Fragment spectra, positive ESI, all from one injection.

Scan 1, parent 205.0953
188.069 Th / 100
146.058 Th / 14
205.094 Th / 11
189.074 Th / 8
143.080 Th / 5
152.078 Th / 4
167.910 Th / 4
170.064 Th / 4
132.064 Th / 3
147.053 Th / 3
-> [M+H]+ of C11H12N2O2: Tryptophan, NC(Cc1c[nH]c2ccccc12)C(=O)O. Eluted at 1.4 min.
Annotated peaks: 188.069 C11H10NO2+ (NH3 lost)
Possible structures for C11H12N2O2 [M+H]+ (probability): Tryptophan, NC(Cc1c[nH]c2ccccc12)C(=O)O, p=0.95; not listed, p=0.05

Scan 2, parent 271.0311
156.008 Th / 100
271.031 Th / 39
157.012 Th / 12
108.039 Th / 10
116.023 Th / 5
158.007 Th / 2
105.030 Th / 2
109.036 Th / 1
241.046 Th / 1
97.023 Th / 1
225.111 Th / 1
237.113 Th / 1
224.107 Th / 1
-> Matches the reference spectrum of sulfamethizole. Formula C9H10N4O2S2, ion [M+H]+, structure S(=O)(=O)(Nc1nnc(C)s1)c1ccc(N)cc1. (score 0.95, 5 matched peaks). Eluted at 2.4 min.
Annotated peaks: 158.007 C6H8NS2+; 271.031 precursor

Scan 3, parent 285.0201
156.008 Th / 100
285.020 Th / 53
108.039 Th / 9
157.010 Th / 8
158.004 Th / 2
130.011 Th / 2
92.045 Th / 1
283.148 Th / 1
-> [M+H]+ of C10H9ClN4O2S: Sulfachloropyridazine, Nc1ccc(S(=O)(=O)Nc2ccc(Cl)nn2)cc1. Eluted at 2.6 min.
Possible structures for C10H9ClN4O2S [M+H]+ (probability): Sulfachloropyridazine, Nc1ccc(S(=O)(=O)Nc2ccc(Cl)nn2)cc1, p=0.91; Sulfaclozine, Nc1ccc(S(=O)(=O)Nc2cncc(Cl)n2)cc1, p=0.04; not listed, p=0.05

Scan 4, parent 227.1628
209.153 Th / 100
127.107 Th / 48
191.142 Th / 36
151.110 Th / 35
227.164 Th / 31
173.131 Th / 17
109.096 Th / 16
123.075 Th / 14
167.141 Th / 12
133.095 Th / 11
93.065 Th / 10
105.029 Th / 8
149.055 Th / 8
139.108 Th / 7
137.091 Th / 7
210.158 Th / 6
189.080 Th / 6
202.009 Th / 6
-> Likely formula C13H22O3 ([M+H]+, ion C13H23O3+). Eluted at 2.7 min.
Annotated peaks: 151.110 C10H15O+ (C3H8O2 lost); 167.141 C11H19O+ (C2H4O2 lost); 173.131 C13H17+ (3 H2O lost); 191.142 C13H19O+ (2 H2O lost); 209.153 C13H21O2+ (H2O lost); 227.164 precursor

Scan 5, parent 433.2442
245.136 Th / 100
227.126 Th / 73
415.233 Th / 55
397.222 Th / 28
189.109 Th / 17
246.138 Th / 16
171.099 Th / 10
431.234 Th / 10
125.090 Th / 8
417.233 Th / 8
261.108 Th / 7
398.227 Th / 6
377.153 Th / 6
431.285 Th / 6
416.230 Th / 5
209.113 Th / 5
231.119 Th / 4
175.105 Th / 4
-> Tentative composition C21H37O9+. Eluted at 3.5 min.
Annotated peaks: 171.099 C9H15O3+; 227.126 C12H19O4+; 245.136 C12H21O5+; 397.222 C21H33O7+ (2 H2O lost); 415.233 C21H35O8+ (H2O lost)

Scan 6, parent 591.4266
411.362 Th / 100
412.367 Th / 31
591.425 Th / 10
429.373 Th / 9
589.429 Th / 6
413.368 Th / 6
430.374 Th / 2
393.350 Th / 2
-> Likely formula C35H58O7 ([M+H]+, ion C35H59O7+). Eluted at 5.3 min.
Annotated peaks: 411.362 C29H47O+; 429.373 C29H49O2+; 591.425 precursor
Possible structures for C35H58O7 [M+H]+ (probability): CCC(CCC(C)C1CCC2C3C(=O)C=C4CC(OC5OC(CO)C(O)C(O)C5O)CCC4(C)C3CCC12C)C(C)C, p=0.47; not listed, p=0.53

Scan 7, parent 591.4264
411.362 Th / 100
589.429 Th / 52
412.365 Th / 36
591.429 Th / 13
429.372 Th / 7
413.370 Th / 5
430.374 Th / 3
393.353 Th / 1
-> Likely formula C35H58O7 ([M+H]+, ion C35H59O7+). Eluted at 5.3 min.
Annotated peaks: 411.362 C29H47O+; 429.372 C29H49O2+; 591.429 precursor
Possible structures for C35H58O7 [M+H]+ (probability): CCC(CCC(C)C1CCC2C3C(=O)C=C4CC(OC5OC(CO)C(O)C(O)C5O)CCC4(C)C3CCC12C)C(C)C, p=0.47; not listed, p=0.53

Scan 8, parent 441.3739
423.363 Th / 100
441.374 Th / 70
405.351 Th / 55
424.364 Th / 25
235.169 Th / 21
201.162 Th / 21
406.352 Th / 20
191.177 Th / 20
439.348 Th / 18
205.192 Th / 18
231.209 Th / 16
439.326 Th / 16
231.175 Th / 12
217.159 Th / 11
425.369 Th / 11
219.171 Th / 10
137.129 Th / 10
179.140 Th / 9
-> Ion formula C30H49O2+; adduct and structure open. Eluted at 5.5 min.
Annotated peaks: 191.177 C14H23+; 201.162 C15H21+; 205.192 C15H25+; 217.159 C15H21O+; 219.171 C15H23O+; 231.175 C16H23O+; 231.209 C17H27+; 235.169 C15H23O2+; 405.351 C30H45+ (2 H2O lost); 423.363 C30H47O+ (H2O lost); 441.374 precursor

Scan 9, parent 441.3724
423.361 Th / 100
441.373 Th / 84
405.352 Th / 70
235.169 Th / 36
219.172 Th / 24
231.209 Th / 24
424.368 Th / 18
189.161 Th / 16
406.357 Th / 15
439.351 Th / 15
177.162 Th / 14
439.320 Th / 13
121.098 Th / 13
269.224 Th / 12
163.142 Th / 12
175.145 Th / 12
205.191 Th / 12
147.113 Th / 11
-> Likely formula C30H48O2 ([M+H]+, ion C30H49O2+). Eluted at 5.5 min.
Annotated peaks: 177.162 C13H21+; 219.172 C15H23O+; 231.209 C17H27+; 235.169 C15H23O2+; 269.224 C20H29+; 405.352 C30H45+ (2 H2O lost); 423.361 C30H47O+ (H2O lost); 441.373 precursor

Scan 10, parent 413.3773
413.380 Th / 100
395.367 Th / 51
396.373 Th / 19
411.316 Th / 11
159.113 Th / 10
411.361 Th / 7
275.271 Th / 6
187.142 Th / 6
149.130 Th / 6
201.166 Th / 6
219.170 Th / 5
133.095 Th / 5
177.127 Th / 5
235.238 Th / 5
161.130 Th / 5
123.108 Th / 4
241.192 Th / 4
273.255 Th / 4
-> Ion formula C29H49O+; adduct and structure open. Eluted at 5.7 min.
Annotated peaks: 177.127 C12H17O+; 241.192 C18H25+; 273.255 C20H33+; 275.271 C20H35+; 395.367 C29H47+ (H2O lost); 413.380 precursor
Possible structures for C29H48O [M+H]+ (probability): 4,4-dimethyl-8,14-cholestadien-3beta-ol, CC(C)CCCC(C)C1CC=C2C3=C(CCC21C)C1(C)CCC(O)C(C)(C)C1CC3, p=0.15; CC(C)CCCC(C)C1CCC2C3=CC=C4CCC(O)CCC4(C)C(CCC21C)C3, p=0.06; CCC(O)C(C)=CCCC(C)C1CCC2C3=CCC4CCCCC4(C)C3CCC21C, p=0.04; not listed, p=0.75

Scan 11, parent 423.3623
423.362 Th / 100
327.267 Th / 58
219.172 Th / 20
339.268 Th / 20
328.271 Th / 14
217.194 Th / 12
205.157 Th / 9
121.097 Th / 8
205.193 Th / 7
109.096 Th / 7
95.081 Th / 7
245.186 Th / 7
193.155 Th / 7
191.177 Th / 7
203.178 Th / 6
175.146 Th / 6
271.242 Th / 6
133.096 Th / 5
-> Tentative composition C30H47O+. Eluted at 6.0 min.
Annotated peaks: 175.146 C13H19+; 191.177 C14H23+; 203.178 C15H23+; 205.157 C14H21O+; 205.193 C15H25+; 217.194 C16H25+; 219.172 C15H23O+; 271.242 C20H31+; 327.267 C23H35O+ (C7H12 lost); 339.268 C24H35O+ (C6H12 lost); 423.362 precursor

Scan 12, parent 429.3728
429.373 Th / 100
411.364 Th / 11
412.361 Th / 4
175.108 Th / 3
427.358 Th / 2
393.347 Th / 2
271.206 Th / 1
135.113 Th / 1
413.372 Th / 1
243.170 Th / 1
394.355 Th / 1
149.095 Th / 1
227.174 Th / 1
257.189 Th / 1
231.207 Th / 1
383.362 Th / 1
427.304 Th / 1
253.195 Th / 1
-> Ion formula C29H49O2+; adduct and structure open. Eluted at 6.1 min.
Annotated peaks: 149.095 C10H13O+; 231.207 C17H27+; 257.189 C18H25O+; 271.206 C19H27O+; 383.362 C28H47+ (CH2O2 lost); 393.347 C29H45+ (2 H2O lost); 411.364 C29H47O+ (H2O lost); 429.373 precursor

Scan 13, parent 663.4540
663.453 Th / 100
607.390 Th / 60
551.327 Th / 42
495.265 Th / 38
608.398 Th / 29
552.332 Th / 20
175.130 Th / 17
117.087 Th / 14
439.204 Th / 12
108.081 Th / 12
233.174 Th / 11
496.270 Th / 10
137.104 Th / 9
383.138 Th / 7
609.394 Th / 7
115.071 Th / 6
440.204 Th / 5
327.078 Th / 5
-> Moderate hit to Tris(2,4-di-tert-butylphenyl)phosphate, CC(C)(C)c1ccc(OP(=O)(Oc2ccc(C(C)(C)C)cc2C(C)(C)C)Oc2ccc(C(C)(C)C)cc2C(C)(C)C)c(C(C)(C)C)c1; C42H63O4P as [M+H]+. The formula is firmer than the structure. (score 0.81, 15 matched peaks). Eluted at 6.4 min.
Annotated peaks: 383.138 C22H24O4P+; 439.204 C26H32O4P+; 495.265 C30H40O4P+; 551.327 C34H48O4P+; 607.390 C38H56O4P+ (C4H8 lost); 663.453 precursor

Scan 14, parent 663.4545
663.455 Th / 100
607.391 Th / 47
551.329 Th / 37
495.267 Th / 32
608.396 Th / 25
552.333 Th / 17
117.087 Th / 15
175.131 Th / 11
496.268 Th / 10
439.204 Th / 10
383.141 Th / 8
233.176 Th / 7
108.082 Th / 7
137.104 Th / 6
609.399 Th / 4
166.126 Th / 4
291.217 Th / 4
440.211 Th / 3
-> C42H63O4P, [M+H]+: Tris(2,4-di-tert-butylphenyl)phosphate or an isomer (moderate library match). CC(C)(C)c1ccc(OP(=O)(Oc2ccc(C(C)(C)C)cc2C(C)(C)C)Oc2ccc(C(C)(C)C)cc2C(C)(C)C)c(C(C)(C)C)c1. Class: Organic acids and derivatives / Organic phosphoric acids and derivatives. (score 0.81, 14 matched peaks). Eluted at 6.4 min.
Annotated peaks: 383.141 C22H24O4P+; 439.204 C26H32O4P+; 495.267 C30H40O4P+; 551.329 C34H48O4P+; 607.391 C38H56O4P+ (C4H8 lost); 663.455 precursor

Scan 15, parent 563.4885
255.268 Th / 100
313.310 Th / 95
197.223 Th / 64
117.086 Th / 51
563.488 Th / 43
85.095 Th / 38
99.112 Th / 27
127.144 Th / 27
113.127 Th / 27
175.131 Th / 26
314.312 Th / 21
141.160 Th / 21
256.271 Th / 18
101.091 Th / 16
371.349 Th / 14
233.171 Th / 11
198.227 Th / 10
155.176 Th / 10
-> Likely formula C32H66O7 ([M+H]+, ion C32H67O7+). Eluted at 6.4 min.
Annotated peaks: 175.131 C9H19O3+; 197.223 C14H29+; 255.268 C17H35O+; 313.310 C20H41O2+; 371.349 C23H47O3+; 563.488 precursor
Possible structures for C32H66O7 [M+H]+ (probability): CCCCCCCCCCCCCCOCC(C)OCC(C)OCC(C)OCC(C)OCC(C)OCC(C)O (in silico), p=0.19; not listed, p=0.81

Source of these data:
Organism or sample type: Homo sapiens
Acquired on: maXis
Sample metadata: material: skin; clinical group: healthy
Title: DrugMetabolism
Accession: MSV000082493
